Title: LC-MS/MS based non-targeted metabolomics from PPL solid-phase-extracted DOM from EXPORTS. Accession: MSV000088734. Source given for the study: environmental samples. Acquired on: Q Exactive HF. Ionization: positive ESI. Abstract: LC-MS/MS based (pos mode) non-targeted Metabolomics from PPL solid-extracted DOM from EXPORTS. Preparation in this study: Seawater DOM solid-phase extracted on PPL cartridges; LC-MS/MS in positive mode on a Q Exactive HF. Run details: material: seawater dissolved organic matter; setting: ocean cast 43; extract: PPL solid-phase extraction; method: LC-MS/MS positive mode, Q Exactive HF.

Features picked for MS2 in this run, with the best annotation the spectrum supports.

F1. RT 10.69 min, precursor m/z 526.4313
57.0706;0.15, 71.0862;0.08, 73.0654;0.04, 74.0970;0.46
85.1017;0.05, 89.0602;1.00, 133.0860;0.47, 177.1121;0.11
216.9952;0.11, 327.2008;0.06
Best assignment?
The ion is C27H60NO8+.
Peaks: 57.0706 C4H9+; 71.0862 C5H11+; 73.0654 C4H9O+; 85.1017 C6H13+

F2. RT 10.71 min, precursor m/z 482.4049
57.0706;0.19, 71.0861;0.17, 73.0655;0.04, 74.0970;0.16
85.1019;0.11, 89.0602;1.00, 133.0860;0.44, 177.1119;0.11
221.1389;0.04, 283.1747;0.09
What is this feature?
C25H56NO7+; most likely C25H52O7 as [M+NH4]+. No structure assigned.
Peaks: 57.0706 C4H9+; 71.0861 C5H11+; 73.0655 C4H9O+; 85.1019 C6H13+
Chance of each structure for C25H52O7 [M+NH4]+: 30% CCCCCCCCCCCCCOCCOCCOCCOCCOCCOCCO; 11% CC(C)CCCCCCCCCCOCCOCCOCCOCCOCCOCCO; 59% none of these

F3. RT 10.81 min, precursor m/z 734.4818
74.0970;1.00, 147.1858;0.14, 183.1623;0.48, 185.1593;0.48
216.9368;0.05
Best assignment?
No confident match or formula.

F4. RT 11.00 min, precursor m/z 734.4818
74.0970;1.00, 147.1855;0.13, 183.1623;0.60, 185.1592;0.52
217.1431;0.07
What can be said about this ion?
Unassigned.

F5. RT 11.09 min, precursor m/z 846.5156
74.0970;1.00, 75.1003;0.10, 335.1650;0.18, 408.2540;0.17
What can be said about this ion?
No confident match or formula.

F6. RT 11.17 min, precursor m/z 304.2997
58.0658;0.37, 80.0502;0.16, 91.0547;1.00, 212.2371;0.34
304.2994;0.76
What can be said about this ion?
Benzododecinium, CCCCCCCCCCCC[N+](C)(C)Cc1ccccc1 or a close isomer (C21H38N, [M]+).
Peaks: 58.0658 C3H8N+; 80.0502 C5H6N+; 91.0547 C7H7+; 212.2371 C14H30N+ loss of C7H8; 304.2994 precursor
Chance of each structure for C21H38N [M]+: 96% Benzododecinium, CCCCCCCCCCCC[N+](C)(C)Cc1ccccc1; 4% none of these

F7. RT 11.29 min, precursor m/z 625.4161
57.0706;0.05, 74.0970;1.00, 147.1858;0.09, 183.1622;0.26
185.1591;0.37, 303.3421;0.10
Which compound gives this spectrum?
Not annotated.

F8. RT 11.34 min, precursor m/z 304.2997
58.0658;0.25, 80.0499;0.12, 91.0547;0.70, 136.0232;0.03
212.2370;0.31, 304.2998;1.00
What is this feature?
Benzododecinium, CCCCCCCCCCCC[N+](C)(C)Cc1ccccc1 or a close isomer (C21H38N, [M]+).
Peaks: 58.0658 C3H8N+; 80.0499 C5H6N+; 91.0547 C7H7+; 212.2370 C14H30N+ loss of C7H8; 304.2998 precursor
Chance of each structure for C21H38N [M]+: 96% Benzododecinium, CCCCCCCCCCCC[N+](C)(C)Cc1ccccc1; 4% none of these

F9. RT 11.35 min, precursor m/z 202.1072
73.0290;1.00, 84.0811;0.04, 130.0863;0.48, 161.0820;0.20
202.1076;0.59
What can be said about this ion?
The ion is C9H16NO4+.
Peaks: 73.0290 C3H5O2+; 84.0811 C5H10N+; 130.0863 C6H12NO2+ loss of C3H4O2; 161.0820 C7H13O4+ loss of C2H3N; 202.1076 precursor

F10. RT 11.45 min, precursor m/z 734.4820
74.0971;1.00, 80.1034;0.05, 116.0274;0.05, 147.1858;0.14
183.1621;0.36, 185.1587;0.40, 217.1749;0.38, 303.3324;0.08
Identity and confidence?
No annotation.

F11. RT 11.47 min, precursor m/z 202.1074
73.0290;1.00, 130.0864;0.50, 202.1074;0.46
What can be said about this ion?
The ion is C9H16NO4+.
Peaks: 73.0290 C3H5O2+; 130.0864 C6H12NO2+ loss of C3H4O2; 202.1074 precursor

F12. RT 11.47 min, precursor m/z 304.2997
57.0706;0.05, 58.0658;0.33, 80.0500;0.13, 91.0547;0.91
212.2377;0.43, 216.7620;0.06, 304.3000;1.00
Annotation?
Benzododecinium, CCCCCCCCCCCC[N+](C)(C)Cc1ccccc1 or a close isomer (C21H38N, [M]+).
Peaks: 57.0706 C4H9+; 58.0658 C3H8N+; 80.0500 C5H6N+; 91.0547 C7H7+; 212.2377 C14H30N+ loss of C7H8; 304.3000 precursor
Chance of each structure for C21H38N [M]+: 96% Benzododecinium, CCCCCCCCCCCC[N+](C)(C)Cc1ccccc1; 4% none of these

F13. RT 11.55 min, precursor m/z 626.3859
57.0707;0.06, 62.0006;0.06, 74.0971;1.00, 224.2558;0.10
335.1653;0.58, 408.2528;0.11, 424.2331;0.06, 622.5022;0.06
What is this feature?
No confident match or formula.

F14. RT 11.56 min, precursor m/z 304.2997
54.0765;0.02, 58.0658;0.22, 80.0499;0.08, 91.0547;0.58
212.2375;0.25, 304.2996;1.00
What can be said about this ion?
Benzododecinium, CCCCCCCCCCCC[N+](C)(C)Cc1ccccc1 or a close isomer (C21H38N, [M]+).
Peaks: 58.0658 C3H8N+; 80.0499 C5H6N+; 91.0547 C7H7+; 212.2375 C14H30N+ loss of C7H8; 304.2996 precursor
Chance of each structure for C21H38N [M]+: 96% Benzododecinium, CCCCCCCCCCCC[N+](C)(C)Cc1ccccc1; 4% none of these

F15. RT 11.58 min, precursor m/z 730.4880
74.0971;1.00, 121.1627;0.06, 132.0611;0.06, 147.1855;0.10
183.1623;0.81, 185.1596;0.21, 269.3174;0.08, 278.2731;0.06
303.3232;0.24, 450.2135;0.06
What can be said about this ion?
No confident match or formula.

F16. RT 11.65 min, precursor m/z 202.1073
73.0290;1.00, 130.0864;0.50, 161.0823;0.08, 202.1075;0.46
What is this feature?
The ion is C9H16NO4+.
Peaks: 73.0290 C3H5O2+; 130.0864 C6H12NO2+ loss of C3H4O2; 161.0823 C7H13O4+ loss of C2H3N; 202.1075 precursor

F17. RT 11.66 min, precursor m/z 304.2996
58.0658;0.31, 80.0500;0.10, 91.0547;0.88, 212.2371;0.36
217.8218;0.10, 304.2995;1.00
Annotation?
Benzododecinium, CCCCCCCCCCCC[N+](C)(C)Cc1ccccc1 or a close isomer (C21H38N, [M]+).
Peaks: 58.0658 C3H8N+; 80.0500 C5H6N+; 91.0547 C7H7+; 212.2371 C14H30N+ loss of C7H8; 304.2995 precursor
Chance of each structure for C21H38N [M]+: 95% Benzododecinium, CCCCCCCCCCCC[N+](C)(C)Cc1ccccc1; 5% none of these

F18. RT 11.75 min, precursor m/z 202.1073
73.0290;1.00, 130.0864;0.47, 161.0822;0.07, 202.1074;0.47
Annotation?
The ion is C9H16NO4+.
Peaks: 73.0290 C3H5O2+; 130.0864 C6H12NO2+ loss of C3H4O2; 161.0822 C7H13O4+ loss of C2H3N; 202.1074 precursor
